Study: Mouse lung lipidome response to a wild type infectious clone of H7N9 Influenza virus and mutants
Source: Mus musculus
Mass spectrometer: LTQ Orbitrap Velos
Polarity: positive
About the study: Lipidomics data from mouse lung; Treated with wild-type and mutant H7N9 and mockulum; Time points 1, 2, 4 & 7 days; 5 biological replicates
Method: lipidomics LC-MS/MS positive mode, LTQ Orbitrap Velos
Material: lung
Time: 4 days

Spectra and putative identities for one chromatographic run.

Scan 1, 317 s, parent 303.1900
187.143 100.00 "C9H19N2O2+"
171.148 79.64 "C9H19N2O+"
100.075 25.02 "C5H10NO+"
116.070 18.24 "C5H10NO2+"
303.194 13.66 "precursor"
285.182 5.67
285.228 3.90
Identity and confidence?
Level 4: C14H26N2O5 | [M+H]+.

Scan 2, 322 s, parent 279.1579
163.111 100.00 "C11H15O+"
151.111 97.64 "C10H15O+"
149.023 72.26 "C8H5O3+"
135.116 28.98 "C10H15+"
261.181 24.35
233.189 17.10
99.080 14.77 "C6H11O+"
121.100 13.09 "C9H13+"
243.172 11.11
145.101 10.89 "C11H13+"
261.218 10.73
201.045 10.51
141.090 10.26 "C8H13O2+"
95.085 9.03 "C7H11+"
123.081 8.85 "C8H11O+"
147.080 7.66 "C10H11O+"
119.086 6.58 "C9H11+"
219.055 6.36
149.096 6.34 "C10H13O+"
93.069 6.14 "C7H9+"
215.181 5.71
187.819 5.57
109.101 5.35 "C8H13+"
123.117 5.19 "C9H15+"
235.058 5.11
99.890 4.39
102.101 4.02
101.889 3.82
Identity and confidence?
Likely formula C16H22O4 ([M+H]+, ion C16H23O4+). Estimated probability 0.96.

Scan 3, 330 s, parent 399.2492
199.072 100.00 "C6H16O5P+"
143.010 23.22 "C2H8O5P+"
299.161 19.75 "C12H28O6P+"
101.096 14.40 "C6H13O+"
98.984 13.51 "H4O4P+"
111.044 9.25
129.054 6.87
124.999 5.82 "C2H6O4P+"
101.059 4.34
185.128 4.10
Identity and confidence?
Level 3: C18H39O7P | [M+H]+ | Tri(butoxyethyl)phosphate or isomer | CCCCOCCOP(=O)(OCCOCCCC)OCCOCCCC. (Organic acids and derivatives > Organic phosphoric acids and derivatives)

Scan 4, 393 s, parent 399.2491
199.072 100.00 "C6H16O5P+"
143.010 20.56 "C2H8O5P+"
299.160 18.96 "C12H28O6P+"
101.096 15.66 "C6H13O+"
98.984 11.41 "H4O4P+"
111.043 8.68
129.054 5.90
124.999 5.87 "C2H6O4P+"
243.097 4.43
Identity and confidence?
C18H39O7P, [M+H]+: Tri(butoxyethyl)phosphate or an isomer (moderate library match). CCCCOCCOP(=O)(OCCOCCCC)OCCOCCCC

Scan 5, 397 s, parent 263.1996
263.199 100.00 "precursor"
203.178 22.23 "C15H23+ (C2H4O2 lost)"
135.116 19.38 "C10H15+"
121.101 19.36 "C9H13+"
147.116 17.96 "C11H15+"
149.132 17.33 "C11H17+"
245.189 16.24 "C17H25O+ (H2O lost)"
161.132 15.58 "C12H17+"
133.101 15.32 "C10H13+"
93.070 14.38 "C7H9+"
107.085 13.28 "C8H11+"
207.137 13.09 "C13H19O2+ (C4H8 lost)"
119.085 12.62 "C9H11+"
193.121 12.57 "C12H17O2+ (C5H10 lost)"
227.178 11.26 "C17H23+ (2 H2O lost)"
163.147 10.66 "C12H19+"
221.152 9.95 "C14H21O2+ (C3H6 lost)"
175.111 9.75 "C12H15O+ (C5H12O lost)"
161.095 9.34 "C11H13O+"
95.085 8.05 "C7H11+"
105.069 8.02 "C8H9+"
171.116 7.82
109.101 7.12 "C8H13+"
189.126 7.03 "C13H17O+ (C4H10O lost)"
179.106 6.82 "C11H15O2+ (C6H12 lost)"
217.158 6.49 "C15H21O+ (C2H6O lost)"
147.080 5.95 "C10H11O+"
217.194 5.10 "C16H25+ (CH2O2 lost)"
157.100 4.83
131.085 4.81 "C10H11+"
149.095 4.46 "C10H13O+"
91.054 4.42 "C7H7+"
123.116 3.92 "C9H15+"
145.101 3.80 "C11H13+"
185.132 3.36 "C14H17+ (C3H10O2 lost)"
159.116 3.27 "C12H15+"
What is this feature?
The ion is C17H27O2+. Estimated probability 1.00.
